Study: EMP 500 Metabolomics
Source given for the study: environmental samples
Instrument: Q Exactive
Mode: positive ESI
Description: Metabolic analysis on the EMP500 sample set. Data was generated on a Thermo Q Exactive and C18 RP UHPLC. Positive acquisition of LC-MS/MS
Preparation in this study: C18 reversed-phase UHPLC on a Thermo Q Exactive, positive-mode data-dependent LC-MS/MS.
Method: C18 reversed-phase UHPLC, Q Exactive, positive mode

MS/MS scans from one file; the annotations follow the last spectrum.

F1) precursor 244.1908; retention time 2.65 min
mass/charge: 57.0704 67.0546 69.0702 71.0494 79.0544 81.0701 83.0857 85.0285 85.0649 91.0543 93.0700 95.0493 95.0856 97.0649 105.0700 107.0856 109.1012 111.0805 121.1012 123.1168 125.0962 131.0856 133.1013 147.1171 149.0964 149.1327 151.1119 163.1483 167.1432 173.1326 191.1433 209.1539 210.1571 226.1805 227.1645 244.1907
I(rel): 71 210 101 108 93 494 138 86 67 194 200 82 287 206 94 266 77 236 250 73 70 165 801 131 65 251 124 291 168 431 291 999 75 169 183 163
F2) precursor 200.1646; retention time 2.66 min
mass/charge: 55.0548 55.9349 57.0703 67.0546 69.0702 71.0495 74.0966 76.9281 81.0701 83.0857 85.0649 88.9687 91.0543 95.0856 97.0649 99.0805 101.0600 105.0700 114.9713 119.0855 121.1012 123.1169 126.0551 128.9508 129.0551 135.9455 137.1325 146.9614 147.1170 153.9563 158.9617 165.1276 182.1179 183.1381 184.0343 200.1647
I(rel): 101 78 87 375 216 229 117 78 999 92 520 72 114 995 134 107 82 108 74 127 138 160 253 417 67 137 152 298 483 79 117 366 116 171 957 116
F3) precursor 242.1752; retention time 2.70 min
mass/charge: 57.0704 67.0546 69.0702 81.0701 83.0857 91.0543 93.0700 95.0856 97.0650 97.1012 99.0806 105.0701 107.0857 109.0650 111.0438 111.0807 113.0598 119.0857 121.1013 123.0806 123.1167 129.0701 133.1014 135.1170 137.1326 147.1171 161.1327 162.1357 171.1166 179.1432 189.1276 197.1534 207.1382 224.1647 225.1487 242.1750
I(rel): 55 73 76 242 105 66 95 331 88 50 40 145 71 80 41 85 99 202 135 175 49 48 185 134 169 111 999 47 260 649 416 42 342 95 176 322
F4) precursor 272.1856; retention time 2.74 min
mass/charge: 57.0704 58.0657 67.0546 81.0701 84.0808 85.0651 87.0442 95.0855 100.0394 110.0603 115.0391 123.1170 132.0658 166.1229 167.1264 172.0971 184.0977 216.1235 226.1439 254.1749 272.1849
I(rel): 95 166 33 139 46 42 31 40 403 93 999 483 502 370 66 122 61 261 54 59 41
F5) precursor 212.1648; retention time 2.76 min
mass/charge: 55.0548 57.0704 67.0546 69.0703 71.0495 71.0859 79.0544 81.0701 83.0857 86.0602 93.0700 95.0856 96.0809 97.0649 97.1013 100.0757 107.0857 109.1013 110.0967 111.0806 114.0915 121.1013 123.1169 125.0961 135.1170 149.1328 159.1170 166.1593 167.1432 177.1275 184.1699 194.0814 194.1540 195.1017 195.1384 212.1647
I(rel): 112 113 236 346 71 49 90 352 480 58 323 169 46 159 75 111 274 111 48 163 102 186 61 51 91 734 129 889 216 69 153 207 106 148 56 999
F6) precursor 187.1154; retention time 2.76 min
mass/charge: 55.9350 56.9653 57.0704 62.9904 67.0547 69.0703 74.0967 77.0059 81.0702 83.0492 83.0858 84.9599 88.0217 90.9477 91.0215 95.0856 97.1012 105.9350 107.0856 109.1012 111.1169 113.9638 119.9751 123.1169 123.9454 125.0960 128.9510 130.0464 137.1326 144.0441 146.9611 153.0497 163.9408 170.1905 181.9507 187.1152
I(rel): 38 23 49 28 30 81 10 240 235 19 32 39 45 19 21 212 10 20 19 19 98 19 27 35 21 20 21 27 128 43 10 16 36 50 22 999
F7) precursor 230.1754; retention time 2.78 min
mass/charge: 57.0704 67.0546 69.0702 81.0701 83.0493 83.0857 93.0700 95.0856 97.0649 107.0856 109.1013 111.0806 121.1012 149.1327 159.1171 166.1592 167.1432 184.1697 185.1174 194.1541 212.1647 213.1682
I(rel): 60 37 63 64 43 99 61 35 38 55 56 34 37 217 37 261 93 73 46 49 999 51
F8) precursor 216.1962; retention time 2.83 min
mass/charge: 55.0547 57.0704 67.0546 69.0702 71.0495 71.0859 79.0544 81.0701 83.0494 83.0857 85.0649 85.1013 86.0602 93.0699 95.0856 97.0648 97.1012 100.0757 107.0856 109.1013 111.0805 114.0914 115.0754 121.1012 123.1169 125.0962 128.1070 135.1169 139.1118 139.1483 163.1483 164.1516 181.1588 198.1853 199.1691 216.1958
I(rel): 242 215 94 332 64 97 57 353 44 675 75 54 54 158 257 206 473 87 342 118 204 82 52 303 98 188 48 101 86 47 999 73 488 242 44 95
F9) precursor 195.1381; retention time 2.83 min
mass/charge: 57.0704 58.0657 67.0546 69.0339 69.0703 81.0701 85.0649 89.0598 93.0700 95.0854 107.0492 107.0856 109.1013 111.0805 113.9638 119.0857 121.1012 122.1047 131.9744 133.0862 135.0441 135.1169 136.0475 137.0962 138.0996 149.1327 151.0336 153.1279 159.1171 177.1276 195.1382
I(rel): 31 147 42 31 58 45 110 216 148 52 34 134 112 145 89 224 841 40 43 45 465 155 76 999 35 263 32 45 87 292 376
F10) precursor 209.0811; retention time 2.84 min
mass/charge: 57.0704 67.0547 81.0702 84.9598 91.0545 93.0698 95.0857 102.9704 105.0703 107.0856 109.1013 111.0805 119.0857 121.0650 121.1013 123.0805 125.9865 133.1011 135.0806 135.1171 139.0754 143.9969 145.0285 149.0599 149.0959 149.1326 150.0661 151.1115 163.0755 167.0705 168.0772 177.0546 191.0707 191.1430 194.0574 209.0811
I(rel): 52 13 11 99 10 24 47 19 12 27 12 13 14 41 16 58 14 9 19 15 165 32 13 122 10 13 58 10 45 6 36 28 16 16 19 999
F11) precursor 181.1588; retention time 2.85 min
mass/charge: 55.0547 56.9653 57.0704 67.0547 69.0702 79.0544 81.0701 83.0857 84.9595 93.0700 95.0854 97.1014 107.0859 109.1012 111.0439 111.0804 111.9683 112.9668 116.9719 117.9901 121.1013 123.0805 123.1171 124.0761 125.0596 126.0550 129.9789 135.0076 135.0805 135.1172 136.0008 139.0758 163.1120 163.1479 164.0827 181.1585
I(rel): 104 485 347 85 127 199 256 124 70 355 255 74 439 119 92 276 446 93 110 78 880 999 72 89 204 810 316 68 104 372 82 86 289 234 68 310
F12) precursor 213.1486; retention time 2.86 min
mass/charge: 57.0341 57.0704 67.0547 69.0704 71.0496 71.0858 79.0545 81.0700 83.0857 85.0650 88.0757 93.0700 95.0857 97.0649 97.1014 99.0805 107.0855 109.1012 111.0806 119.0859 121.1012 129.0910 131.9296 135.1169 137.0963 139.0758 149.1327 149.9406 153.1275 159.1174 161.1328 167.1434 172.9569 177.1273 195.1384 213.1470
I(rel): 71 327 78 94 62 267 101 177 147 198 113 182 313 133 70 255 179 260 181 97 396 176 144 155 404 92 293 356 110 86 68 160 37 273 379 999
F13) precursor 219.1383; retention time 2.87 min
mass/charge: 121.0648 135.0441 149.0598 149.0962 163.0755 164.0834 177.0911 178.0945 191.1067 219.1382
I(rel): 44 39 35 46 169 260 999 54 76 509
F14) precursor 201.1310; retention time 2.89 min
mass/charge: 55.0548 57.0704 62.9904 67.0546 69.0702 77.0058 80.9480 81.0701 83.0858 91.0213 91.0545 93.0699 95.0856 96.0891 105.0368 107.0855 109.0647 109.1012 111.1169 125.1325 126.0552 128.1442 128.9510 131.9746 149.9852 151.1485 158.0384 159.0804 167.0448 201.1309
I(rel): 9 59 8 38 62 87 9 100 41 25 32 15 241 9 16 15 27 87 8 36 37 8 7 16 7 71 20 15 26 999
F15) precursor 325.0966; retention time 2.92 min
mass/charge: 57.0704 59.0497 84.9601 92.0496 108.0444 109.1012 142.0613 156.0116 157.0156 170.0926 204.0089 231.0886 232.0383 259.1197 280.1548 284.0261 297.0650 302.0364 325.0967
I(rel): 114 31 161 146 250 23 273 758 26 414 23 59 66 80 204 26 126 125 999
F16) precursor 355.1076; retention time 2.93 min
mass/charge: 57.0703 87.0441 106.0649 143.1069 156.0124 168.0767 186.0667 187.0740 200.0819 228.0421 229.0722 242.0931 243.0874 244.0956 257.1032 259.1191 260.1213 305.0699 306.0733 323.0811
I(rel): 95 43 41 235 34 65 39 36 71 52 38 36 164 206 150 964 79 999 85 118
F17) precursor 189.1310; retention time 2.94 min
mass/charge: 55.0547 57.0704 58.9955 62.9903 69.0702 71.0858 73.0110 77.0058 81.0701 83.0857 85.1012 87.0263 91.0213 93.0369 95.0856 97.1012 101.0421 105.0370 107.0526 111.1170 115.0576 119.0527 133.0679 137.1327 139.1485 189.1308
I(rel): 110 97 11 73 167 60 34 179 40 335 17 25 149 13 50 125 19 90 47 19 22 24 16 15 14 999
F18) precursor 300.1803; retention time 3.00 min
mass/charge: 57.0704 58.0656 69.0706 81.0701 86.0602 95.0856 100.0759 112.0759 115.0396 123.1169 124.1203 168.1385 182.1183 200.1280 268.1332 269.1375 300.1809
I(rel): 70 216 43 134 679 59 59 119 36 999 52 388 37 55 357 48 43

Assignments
F1 (244.1908): Likely formula C13H22O3 ([M+NH4]+, ion C13H26NO3+). Estimated probability 0.94.
Chance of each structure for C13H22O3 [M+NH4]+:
0.28 tridecane-2,7,12-trione, CC(=O)CCCCC(=O)CCCCC(C)=O
0.72 something else
Peak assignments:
57.0704 C4H9+
67.0546 C5H7+
69.0702 C5H9+
71.0494 C4H7O+
79.0544 C6H7+
81.0701 C6H9+
83.0857 C6H11+
85.0285 C4H5O2+
85.0649 C5H9O+
91.0543 C7H7+
93.0700 C7H9+
95.0493 C6H7O+
95.0856 C7H11+
97.0649 C6H9O+
105.0700 C8H9+
107.0856 C8H11+
109.1012 C8H13+
111.0805 C7H11O+
121.1012 C9H13+
123.1168 C9H15+
125.0962 C8H13O+
131.0856 C10H11+
133.1013 C10H13+
147.1171 C11H15+ loss of C2H11NO3
149.0964 C10H13O+ loss of C3H13NO2
149.1327 C11H17+ loss of C2H9NO3
151.1119 C10H15O+ loss of C3H11NO2
163.1483 C12H19+ loss of CH7NO3
167.1432 C11H19O+ loss of C2H7NO2
173.1326 C13H17+ loss of H9NO3
191.1433 C13H19O+ loss of 2 H2O + NH3
209.1539 C13H21O2+ loss of H2O + NH3
226.1805 C13H24NO2+ loss of H2O
227.1645 C13H23O3+ loss of NH3
244.1907 precursor
F2 (200.1646): Ion formula C11H22NO2+; adduct and structure open.
Peak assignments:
55.0548 C4H7+
57.0703 C4H9+
67.0546 C5H7+
69.0702 C5H9+
71.0495 C4H7O+
81.0701 C6H9+
83.0857 C6H11+
85.0649 C5H9O+
91.0543 C7H7+
95.0856 C7H11+
97.0649 C6H9O+
99.0805 C6H11O+
101.0600 C5H9O2+ loss of C6H13N
105.0700 C8H9+ loss of C3H13NO2
119.0855 C9H11+ loss of C2H11NO2
121.1012 C9H13+ loss of C2H9NO2
123.1169 C9H15+ loss of C2H7NO2
137.1325 C10H17+ loss of CH5NO2
147.1170 C11H15+ loss of 2 H2O + NH3
165.1276 C11H17O+ loss of H2O + NH3
183.1381 C11H19O2+ loss of NH3
200.1647 precursor
F3 (242.1752): Ion formula C13H24NO3+; adduct and structure open.
Peak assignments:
57.0704 C4H9+
67.0546 C5H7+
69.0702 C5H9+
81.0701 C6H9+
83.0857 C6H11+
91.0543 C7H7+
93.0700 C7H9+
95.0856 C7H11+
97.0650 C6H9O+
97.1012 C7H13+
105.0701 C8H9+
107.0857 C8H11+
109.0650 C7H9O+
111.0438 C6H7O2+
111.0807 C7H11O+
113.0598 C6H9O2+
119.0857 C9H11+
121.1013 C9H13+
123.0806 C8H11O+
123.1167 C9H15+
129.0701 C10H9+
133.1014 C10H13+
135.1170 C10H15+
137.1326 C10H17+
147.1171 C11H15+ loss of C2H9NO3
161.1327 C12H17+ loss of CH7NO3
171.1166 C13H15+ loss of H9NO3
179.1432 C12H19O+ loss of CH5NO2
189.1276 C13H17O+ loss of 2 H2O + NH3
197.1534 C12H21O2+ loss of CH3NO
207.1382 C13H19O2+ loss of H2O + NH3
224.1647 C13H22NO2+ loss of H2O
225.1487 C13H21O3+ loss of NH3
242.1750 precursor
F4 (272.1856): Likely formula C14H25NO4 ([M+H]+, ion C14H26NO4+). Estimated probability 0.97.
Chance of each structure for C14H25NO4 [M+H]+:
0.18 COC(=O)CCC(=O)N1C(C)(C)CC(O)CC1(C)C (in silico)
0.03 COC(=O)CCC(=O)OC1CC(C)(C)NC(C)(C)C1
0.79 something else
Peak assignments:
57.0704 C4H9+
58.0657 C3H8N+
81.0701 C6H9+
84.0808 C5H10N+
85.0651 C5H9O+
95.0855 C7H11+
100.0394 C4H6NO2+
110.0603 C6H8NO+
115.0391 C5H7O3+
123.1170 C9H15+
132.0658 C5H10NO3+
166.1229 C10H16NO+
172.0971 C8H14NO3+
184.0977 C9H14NO3+ loss of C5H12O
216.1235 C10H18NO4+ loss of C4H8
226.1439 C12H20NO3+ loss of C2H6O
254.1749 C14H24NO3+ loss of H2O
272.1849 precursor
F5 (212.1648): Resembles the [M+H-H2O]+ spectrum of Dodecanedioic acid (O=C(O)CCCCCCCCCCC(=O)O, m/z 213.1485); the precursor differs by +HN -O. That gives C12H22NO2+. Treat the relationship as a lead only. Co-elutes with F7, which gives this ion as a fragment: possibly formed in the source.
Peak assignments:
55.0548 C4H7+
57.0704 C4H9+
67.0546 C5H7+
69.0703 C5H9+
71.0495 C4H7O+
71.0859 C5H11+
79.0544 C6H7+
81.0701 C6H9+
83.0857 C6H11+
93.0700 C7H9+
95.0856 C7H11+
96.0809 C6H10N+
97.0649 C6H9O+
97.1013 C7H13+
107.0857 C8H11+
109.1013 C8H13+
110.0967 C7H12N+
111.0806 C7H11O+
114.0915 C6H12NO+ loss of C6H10O
121.1013 C9H13+ loss of C3H9NO2
123.1169 C9H15+ loss of C3H7NO2
125.0961 C8H13O+ loss of C4H9NO
135.1170 C10H15+ loss of C2H7NO2
149.1328 C11H17+ loss of CH5NO2
159.1170 C12H15+ loss of 2 H2O + NH3
166.1593 C11H20N+ loss of CH2O2
167.1432 C11H19O+ loss of CH3NO
212.1647 precursor
F6 (187.1154): Ion formula C10H19OS+; adduct and structure open. Estimated probability 0.99.
Peak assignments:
57.0704 C4H9+
62.9904 CH3OS+
67.0547 C5H7+
69.0703 C5H9+
77.0059 C2H5OS+
81.0702 C6H9+
83.0492 C5H7O+
83.0858 C6H11+
91.0215 C3H7OS+ loss of C7H12
95.0856 C7H11+ loss of C3H8OS
97.1012 C7H13+ loss of C3H6OS
107.0856 C8H11+ loss of C2H8OS
109.1012 C8H13+ loss of C2H6OS
111.1169 C8H15+ loss of C2H4OS
123.1169 C9H15+ loss of CH4OS
125.0960 C8H13O+ loss of C2H6S
137.1326 C10H17+ loss of H2OS
187.1152 precursor
F7 (230.1754): Likely formula C12H23NO3 ([M+H]+, ion C12H24NO3+). Estimated probability 0.97.
Chance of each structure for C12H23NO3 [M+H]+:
0.21 12-amino-12-oxododecanoic acid, NC(=O)CCCCCCCCCCC(=O)O (in silico)
0.79 something else
Peak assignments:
57.0704 C4H9+
69.0702 C5H9+
81.0701 C6H9+
83.0493 C5H7O+
83.0857 C6H11+
93.0700 C7H9+
107.0856 C8H11+
109.1013 C8H13+
149.1327 C11H17+ loss of CH7NO3
166.1592 C11H20N+ loss of CH2O2 + H2O
167.1432 C11H19O+ loss of CH5NO2
184.1697 C11H22NO+ loss of CH2O2
185.1174 C10H17O3+ loss of C2H7N
194.1541 C12H20NO+ loss of 2 H2O
212.1647 C12H22NO2+ loss of H2O
F8 (216.1962): Ion formula C12H26NO2+; adduct and structure open. Estimated probability 1.00.
Peak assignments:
55.0547 C4H7+
57.0704 C4H9+
67.0546 C5H7+
69.0702 C5H9+
71.0495 C4H7O+
71.0859 C5H11+
79.0544 C6H7+
81.0701 C6H9+
83.0494 C5H7O+
83.0857 C6H11+
85.0649 C5H9O+
85.1013 C6H13+
86.0602 C4H8NO+
93.0699 C7H9+
95.0856 C7H11+
97.0648 C6H9O+
97.1012 C7H13+
100.0757 C5H10NO+
107.0856 C8H11+
109.1013 C8H13+
111.0805 C7H11O+
114.0914 C6H12NO+
115.0754 C6H11O2+
121.1012 C9H13+ loss of C3H13NO2
123.1169 C9H15+ loss of C3H11NO2
128.1070 C7H14NO+ loss of C5H12O
135.1169 C10H15+ loss of C2H11NO2
139.1118 C9H15O+ loss of C3H11NO
139.1483 C10H19+ loss of C2H7NO2
163.1483 C12H19+ loss of 2 H2O + NH3
181.1588 C12H21O+ loss of H2O + NH3
198.1853 C12H24NO+ loss of H2O
199.1691 C12H23O2+ loss of NH3
216.1958 precursor
F9 (195.1381): Ion formula C12H19O2+; adduct and structure open. Estimated probability 1.00.
Peak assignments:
67.0546 C5H7+
69.0703 C5H9+
81.0701 C6H9+
85.0649 C5H9O+
93.0700 C7H9+
95.0854 C7H11+
107.0856 C8H11+ loss of C4H8O2
109.1013 C8H13+ loss of C4H6O2
111.0805 C7H11O+ loss of C5H8O
119.0857 C9H11+ loss of C3H8O2
121.1012 C9H13+ loss of C3H6O2
135.1169 C10H15+ loss of C2H4O2
137.0962 C9H13O+ loss of C3H6O
149.1327 C11H17+ loss of CH2O2
153.1279 C10H17O+ loss of C2H2O
159.1171 C12H15+ loss of 2 H2O
177.1276 C12H17O+ loss of H2O
195.1382 precursor
F10 (209.0811): Ion formula C11H13O4+; adduct and structure open.
Peak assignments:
57.0704 C4H9+
67.0547 C5H7+
81.0702 C6H9+
91.0545 C7H7+
93.0698 C7H9+
95.0857 C7H11+
105.0703 C8H9+
107.0856 C8H11+
109.1013 C8H13+ loss of C3O4
111.0805 C7H11O+ loss of C4H2O3
119.0857 C9H11+ loss of C2H2O4
121.0650 C8H9O+ loss of C3H4O3
121.1013 C9H13+ loss of C2O4
123.0805 C8H11O+ loss of C3H2O3
135.0806 C9H11O+ loss of C2H2O3
139.0754 C8H11O2+ loss of C3H2O2
145.0285 C9H5O2+ loss of C2H8O2
149.0599 C9H9O2+ loss of C2H4O2
163.0755 C10H11O2+ loss of CH2O2
168.0772 C9H12O3+•
177.0546 C10H9O3+ loss of CH4O
191.0707 C11H11O3+ loss of H2O
194.0574 C10H10O4+•
209.0811 precursor
F11 (181.1588): Ion formula C12H21O+; adduct and structure open.
Peak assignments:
55.0547 C4H7+
57.0704 C4H9+
67.0547 C5H7+
69.0702 C5H9+
79.0544 C6H7+
81.0701 C6H9+
83.0857 C6H11+ loss of C6H10O
93.0700 C7H9+ loss of C5H12O
95.0854 C7H11+ loss of C5H10O
97.1014 C7H13+ loss of C5H8O
107.0859 C8H11+ loss of C4H10O
109.1012 C8H13+ loss of C4H8O
111.0804 C7H11O+ loss of C5H10
121.1013 C9H13+ loss of C3H8O
123.0805 C8H11O+ loss of C4H10
123.1171 C9H15+ loss of C3H6O
135.1172 C10H15+ loss of C2H6O
163.1479 C12H19+ loss of H2O
181.1585 precursor
F12 (213.1486): No confident match or formula.
F13 (219.1383): Ion formula C14H19O2+; adduct and structure open. Estimated probability 0.99.
Peak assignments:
121.0648 C8H9O+ loss of C6H10O
149.0962 C10H13O+ loss of C4H6O
163.0755 C10H11O2+ loss of C4H8
164.0834 C10H12O2+•
177.0911 C11H13O2+ loss of C3H6
191.1067 C12H15O2+ loss of C2H4
219.1382 precursor
F14 (201.1310): Ion formula C11H21OS+; adduct and structure open. Estimated probability 0.99.
Peak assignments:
57.0704 C4H9+
67.0546 C5H7+
69.0702 C5H9+
77.0058 C2H5OS+
81.0701 C6H9+
83.0858 C6H11+
91.0213 C3H7OS+
91.0545 C7H7+
93.0699 C7H9+
95.0856 C7H11+
105.0368 C4H9OS+ loss of C7H12
107.0855 C8H11+ loss of C3H10OS
109.0647 C7H9O+ loss of C4H12S
109.1012 C8H13+ loss of C3H8OS
125.1325 C9H17+ loss of C2H4OS
151.1485 C11H19+ loss of H2OS
201.1309 precursor
F15 (325.0966): Likely formula C13H16N4O4S ([M+H]+, ion C13H17N4O4S+). Estimated probability 0.96.
Chance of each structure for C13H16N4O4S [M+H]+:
0.09 CCOc1nc(NS(=O)(=O)c2ccc(N)cc2)cc(OC)n1 (in silico)
0.05 CCOc1cc(NS(=O)(=O)c2ccc(N)cc2)nc(OC)n1 (in silico)
0.03 CCOc1cc(OC)nc(NS(=O)(=O)c2ccc(N)cc2)n1 (in silico)
0.83 something else
Peak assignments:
57.0704 C4H9+
59.0497 C3H7O+
92.0496 C6H6N+
108.0444 C6H6NO+
142.0613 C5H8N3O2+
156.0116 C6H6NO2S+
170.0926 C7H12N3O2+
231.0886 C11H11N4O2+ loss of C2H6O2S
232.0383 C7H10N3O4S+ loss of C6H7N
259.1197 C13H15N4O2+ loss of H2O2S
297.0650 C11H13N4O4S+ loss of C2H4
325.0967 precursor
F16 (355.1076): Likely formula C14H18N4O5S ([M+H]+, ion C14H19N4O5S+).
Peak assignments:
57.0703 C4H9+
87.0441 C4H7O2+
106.0649 C7H8N+
143.1069 C8H15O2+
168.0767 C7H10N3O2+
200.0819 C11H10N3O+
243.0874 C12H11N4O2+
244.0956 C12H12N4O2+•
257.1032 C13H13N4O2+ loss of CH6O3S
259.1191 C13H15N4O2+ loss of CH4O3S
305.0699 C13H13N4O3S+ loss of CH6O2
323.0811 C13H15N4O4S+ loss of CH4O
F17 (189.1310): Likely formula C10H20OS ([M+H]+, ion C10H21OS+). Estimated probability 0.91.
Peak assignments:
55.0547 C4H7+
57.0704 C4H9+
62.9903 CH3OS+
69.0702 C5H9+
71.0858 C5H11+
73.0110 C3H5S+
77.0058 C2H5OS+
81.0701 C6H9+
83.0857 C6H11+
85.1012 C6H13+
87.0263 C4H7S+
91.0213 C3H7OS+ loss of C7H14
93.0369 C3H9OS+ loss of C7H12
95.0856 C7H11+ loss of C3H10OS
97.1012 C7H13+ loss of C3H8OS
101.0421 C5H9S+ loss of C5H12O
105.0370 C4H9OS+ loss of C6H12
107.0526 C4H11OS+ loss of C6H10
111.1170 C8H15+ loss of C2H6OS
115.0576 C6H11S+ loss of C4H10O
119.0527 C5H11OS+ loss of C5H10
133.0679 C6H13OS+ loss of C4H8
137.1327 C10H17+ loss of H4OS
139.1485 C10H19+ loss of H2OS
189.1308 precursor
F18 (300.1803): Ion formula C15H26NO5+; adduct and structure open. Estimated probability 1.00.
Peak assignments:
57.0704 C4H9+
58.0656 C3H8N+
69.0706 C5H9+
81.0701 C6H9+
86.0602 C4H8NO+
95.0856 C7H11+
100.0759 C5H10NO+
112.0759 C6H10NO+
123.1169 C9H15+
168.1385 C10H18NO+
200.1280 C10H18NO3+
300.1809 precursor
